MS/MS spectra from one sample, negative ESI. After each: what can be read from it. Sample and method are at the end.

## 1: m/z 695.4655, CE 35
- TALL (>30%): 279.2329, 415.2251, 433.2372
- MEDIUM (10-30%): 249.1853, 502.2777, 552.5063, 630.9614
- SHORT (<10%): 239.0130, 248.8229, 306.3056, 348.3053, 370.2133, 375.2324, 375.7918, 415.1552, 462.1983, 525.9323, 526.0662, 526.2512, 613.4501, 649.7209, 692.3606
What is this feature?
Composition C39H68O8P-; not identified further. Likely class: Glycerophospholipids. (p = 0.98). Retention 89.0 min.
Annotated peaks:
- 249.1853 = C16H25O2-
- 279.2329 = C18H31O2-
- 415.2251 = C21H36O6P-
- 433.2372 = C21H38O7P-

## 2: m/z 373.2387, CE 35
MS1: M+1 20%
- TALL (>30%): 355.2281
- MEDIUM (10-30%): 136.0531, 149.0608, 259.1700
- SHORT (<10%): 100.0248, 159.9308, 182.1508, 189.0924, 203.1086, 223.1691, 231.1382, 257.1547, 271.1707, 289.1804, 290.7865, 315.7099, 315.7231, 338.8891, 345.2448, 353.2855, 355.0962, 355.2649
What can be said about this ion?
Composition C23H33O4-; not identified further. (p = 0.99). Retention 84.6 min.
Ranked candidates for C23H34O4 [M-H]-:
- 10% Calcitroate, C=C1C(=CC=C2CCCC3(C)C2CCC3C(C)CC(=O)O)CC(O)CC1O
- 90% none of these
Annotated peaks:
- 136.0531 = C8H8O2-•
- 149.0608 = C9H9O2-
- 189.0924 = C12H13O2-
- 203.1086 = C13H15O2-
- 231.1382 = C15H19O2-
- 257.1547 = C17H21O2-
- 259.1700 = C17H23O2-
- 271.1707 = C18H23O2-
- 289.1804 = C18H25O3-
- 345.2448 = C22H33O3-
- 355.2281 = C23H31O3-

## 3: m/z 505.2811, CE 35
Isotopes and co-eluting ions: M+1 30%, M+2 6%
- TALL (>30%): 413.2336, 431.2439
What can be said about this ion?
Composition C28H41O8-; not identified further. (p = 0.98). Retention 78.3 min.
Annotated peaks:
- 413.2336 = C25H33O5-
- 431.2439 = C25H35O6-

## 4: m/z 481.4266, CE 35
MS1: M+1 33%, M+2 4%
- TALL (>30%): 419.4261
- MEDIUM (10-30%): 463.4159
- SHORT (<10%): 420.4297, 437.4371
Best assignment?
Ion C30H57O4-, likely [M-H]- of C30H58O4; structure open. Likely class: Fatty Acyls. (p = 0.98). Retention 104.7 min.
Annotated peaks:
- 419.4261 = C29H55O-
- 463.4159 = C30H55O3-

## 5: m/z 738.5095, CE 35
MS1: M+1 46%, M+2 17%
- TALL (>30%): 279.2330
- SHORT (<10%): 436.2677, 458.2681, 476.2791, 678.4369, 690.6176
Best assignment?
[M-H]- of PE 36:4, C41H74NO8P. (p = 0.94). Retention 100.4 min.
Annotated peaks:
- 279.2330 = C18H31O2-
- 458.2681 = C23H41NO6P-
- 476.2791 = C23H43NO7P-

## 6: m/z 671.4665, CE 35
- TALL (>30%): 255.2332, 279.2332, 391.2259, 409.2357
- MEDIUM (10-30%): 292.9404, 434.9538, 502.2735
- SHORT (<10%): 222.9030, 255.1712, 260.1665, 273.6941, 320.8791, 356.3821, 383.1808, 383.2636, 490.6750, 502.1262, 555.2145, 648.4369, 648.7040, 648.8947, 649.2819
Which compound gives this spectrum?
Composition C37H68O8P-; not identified further. Likely class: Glycerophospholipids. (p = 0.99). Retention 84.7 min.
Annotated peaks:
- 255.2332 = C16H31O2-
- 279.2332 = C18H31O2-
- 391.2259 = C19H36O6P-
- 409.2357 = C19H38O7P-

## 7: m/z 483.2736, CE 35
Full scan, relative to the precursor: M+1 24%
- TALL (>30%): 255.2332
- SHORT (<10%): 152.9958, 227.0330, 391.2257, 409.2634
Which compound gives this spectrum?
Ion C22H44O9P-, likely [M-H]- of C22H45O9P; structure open. Likely class: Glycerophospholipids. (p = 0.97). Retention 85.2 min.
Annotated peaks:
- 227.0330 = C6H12O7P-
- 255.2332 = C16H31O2-
- 391.2257 = C19H36O6P-

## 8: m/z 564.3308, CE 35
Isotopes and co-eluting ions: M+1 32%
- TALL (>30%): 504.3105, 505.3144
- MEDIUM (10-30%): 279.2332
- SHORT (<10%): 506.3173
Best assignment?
LPC 18:2, C26H50NO7P, [M+HCOO]-; lysophosphatidylcholine by its class-specific fragments. Double-bond position and branching are not determined. Retention 80.6 min.
Annotated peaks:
- 279.2332 = C18H31O2-
- 504.3105 = C25H47NO7P-

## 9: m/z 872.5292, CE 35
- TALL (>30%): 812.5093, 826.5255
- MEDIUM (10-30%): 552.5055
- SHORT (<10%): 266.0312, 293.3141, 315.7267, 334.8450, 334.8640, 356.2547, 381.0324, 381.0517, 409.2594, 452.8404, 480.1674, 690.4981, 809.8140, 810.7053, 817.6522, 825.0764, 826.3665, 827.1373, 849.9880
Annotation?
Composition C45H79NO13P-; not identified further. (p = 0.93). Retention 93.4 min.
Annotated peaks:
- 409.2594 = C23H37O6-
- 812.5093 = C43H75NO11P-
- 826.5255 = C44H77NO11P-

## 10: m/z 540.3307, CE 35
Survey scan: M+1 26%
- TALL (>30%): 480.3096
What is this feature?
Composition C25H51NO9P-; not identified further. (p = 0.98). Retention 88.0 min.
Annotated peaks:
- 480.3096 = C23H47NO7P-

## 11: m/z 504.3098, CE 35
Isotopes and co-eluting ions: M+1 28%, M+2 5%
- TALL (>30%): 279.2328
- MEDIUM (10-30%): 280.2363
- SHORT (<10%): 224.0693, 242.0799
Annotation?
Ion C25H47NO7P-, likely [M-H]- of C25H48NO7P; structure open. Likely class: Glycerophospholipids. (p = 0.98). Retention 82.1 min.
Ranked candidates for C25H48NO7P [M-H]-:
- 13% CCCCCC=CCC=CCCCCCCCC(=O)OCC(O)COP(=O)(O)OCCN(C)C (in silico)
- 13% CCCCCC=CCC=CCCCCCCCC(=O)OC(CO)COP(=O)(O)OCCN(C)C
- 74% none of these
Annotated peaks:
- 224.0693 = C7H15NO5P-
- 279.2328 = C18H31O2-

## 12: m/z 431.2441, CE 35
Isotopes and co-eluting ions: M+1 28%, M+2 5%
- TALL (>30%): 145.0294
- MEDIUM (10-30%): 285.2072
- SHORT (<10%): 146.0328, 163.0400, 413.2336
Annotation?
Ion C25H35O6-, likely [M-H]- of C25H36O6; structure open. (p = 0.99). Retention 82.9 min.
Annotated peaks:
- 145.0294 = C9H5O2-
- 285.2072 = C16H29O4-

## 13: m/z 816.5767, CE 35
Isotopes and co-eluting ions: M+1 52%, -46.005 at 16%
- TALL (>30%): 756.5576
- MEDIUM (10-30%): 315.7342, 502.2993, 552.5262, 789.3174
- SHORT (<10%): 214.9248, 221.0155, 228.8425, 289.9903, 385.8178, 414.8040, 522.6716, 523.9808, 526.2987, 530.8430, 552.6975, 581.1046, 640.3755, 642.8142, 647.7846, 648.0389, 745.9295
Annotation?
Composition C44H83NO10P-; not identified further. Likely class: Glycerophospholipids. (p = 0.94). Retention 89.2 min.
Annotated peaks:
- 756.5576 = C42H79NO8P-

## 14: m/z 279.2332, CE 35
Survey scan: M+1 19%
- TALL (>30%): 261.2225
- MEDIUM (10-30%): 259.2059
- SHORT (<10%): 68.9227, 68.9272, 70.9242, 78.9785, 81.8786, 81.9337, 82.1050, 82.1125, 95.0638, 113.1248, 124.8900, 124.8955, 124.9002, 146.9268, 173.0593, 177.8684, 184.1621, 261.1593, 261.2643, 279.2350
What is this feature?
Composition C18H31O2-; not identified further. (p = 0.92). Retention 91.1 min.
Annotated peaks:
- 261.2225 = C18H29O-
- 279.2350 = precursor

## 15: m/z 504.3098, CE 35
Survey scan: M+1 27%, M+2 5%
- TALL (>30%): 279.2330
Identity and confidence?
Ion C25H47NO7P-, likely [M-H]- of C25H48NO7P; structure open. Likely class: Glycerophospholipids. (p = 0.98). Retention 80.7 min.
Ranked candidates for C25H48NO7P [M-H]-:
- 13% CCCCCC=CCC=CCCCCCCCC(=O)OCC(O)COP(=O)(O)OCCN(C)C (in silico)
- 13% CCCCCC=CCC=CCCCCCCCC(=O)OC(CO)COP(=O)(O)OCCN(C)C
- 74% none of these
Annotated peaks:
- 279.2330 = C18H31O2-

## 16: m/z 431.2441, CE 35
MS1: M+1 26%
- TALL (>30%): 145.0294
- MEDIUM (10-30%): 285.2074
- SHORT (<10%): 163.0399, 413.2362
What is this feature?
Ion C25H35O6-, likely [M-H]- of C25H36O6; structure open. (p = 0.99). Retention 83.8 min.
Annotated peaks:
- 145.0294 = C9H5O2-
- 285.2074 = C16H29O4-

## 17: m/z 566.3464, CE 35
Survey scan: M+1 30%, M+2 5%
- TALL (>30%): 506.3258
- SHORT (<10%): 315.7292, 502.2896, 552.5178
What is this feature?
Composition C27H53NO9P-; not identified further. (p = 0.93). Retention 90.2 min.
Annotated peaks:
- 506.3258 = C25H49NO7P-

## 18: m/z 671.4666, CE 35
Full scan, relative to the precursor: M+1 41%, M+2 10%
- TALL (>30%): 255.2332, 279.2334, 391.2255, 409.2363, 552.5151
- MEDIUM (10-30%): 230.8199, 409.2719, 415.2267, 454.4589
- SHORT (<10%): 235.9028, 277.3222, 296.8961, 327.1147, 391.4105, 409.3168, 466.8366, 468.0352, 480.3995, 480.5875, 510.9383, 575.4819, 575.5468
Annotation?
Composition C37H68O8P-; not identified further. Likely class: Glycerophospholipids. (p = 0.99). Retention 90.9 min.
Annotated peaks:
- 255.2332 = C16H31O2-
- 279.2334 = C18H31O2-
- 327.1147 = C19H20O3P-
- 391.2255 = C19H36O6P-
- 409.2363 = C19H38O7P-
- 409.2719 = C20H42O6P-
- 415.2267 = C21H36O6P-

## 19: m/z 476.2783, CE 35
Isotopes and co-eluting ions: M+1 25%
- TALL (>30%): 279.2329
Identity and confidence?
Ion C23H43NO7P-, likely [M-H]- of C23H44NO7P; structure open. Likely class: Glycerophospholipids. (p = 1.00). Retention 78.2 min.
Annotated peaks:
- 279.2329 = C18H31O2-

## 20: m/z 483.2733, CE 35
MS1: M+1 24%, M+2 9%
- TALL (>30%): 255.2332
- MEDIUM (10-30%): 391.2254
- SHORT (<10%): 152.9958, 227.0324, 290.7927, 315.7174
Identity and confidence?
Fragments are those of a lysophosphatidylglycerol. Mass fits LPG 16:0, C22H45O9P, as [M-H]-. Retention 86.1 min.
Annotated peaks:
- 152.9958 = C3H6O5P-
- 227.0324 = C6H12O7P-
- 255.2332 = C16H31O2-
- 391.2254 = C19H36O6P-

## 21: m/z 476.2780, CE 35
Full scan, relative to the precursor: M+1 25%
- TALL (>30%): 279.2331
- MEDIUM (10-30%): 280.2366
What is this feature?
Ion C23H43NO7P-, likely [M-H]- of C23H44NO7P; structure open. Likely class: Glycerophospholipids. (p = 0.99). Retention 78.6 min.
Annotated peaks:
- 279.2331 = C18H31O2-

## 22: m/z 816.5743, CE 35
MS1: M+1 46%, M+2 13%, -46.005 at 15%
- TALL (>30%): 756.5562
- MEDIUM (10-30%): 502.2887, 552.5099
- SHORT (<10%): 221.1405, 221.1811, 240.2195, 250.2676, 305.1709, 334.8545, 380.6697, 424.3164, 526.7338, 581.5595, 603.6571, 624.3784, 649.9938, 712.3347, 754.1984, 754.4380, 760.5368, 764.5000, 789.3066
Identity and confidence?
Composition C44H83NO10P-; not identified further. Likely class: Glycerophospholipids. (p = 0.96). Retention 90.2 min.
Annotated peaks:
- 756.5562 = C42H79NO8P-

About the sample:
Listed for the study as a whole: Petroselinum crispum, blank sample
Instrument: LTQ-FT (Thermo Fisher Scientific)
This injection: organism: Petroselinum crispum; cultivar: Paramount; tissue: shoot; treatment: greenhouse grown, 34S labeled
Study: LC-MS analysis of parsley
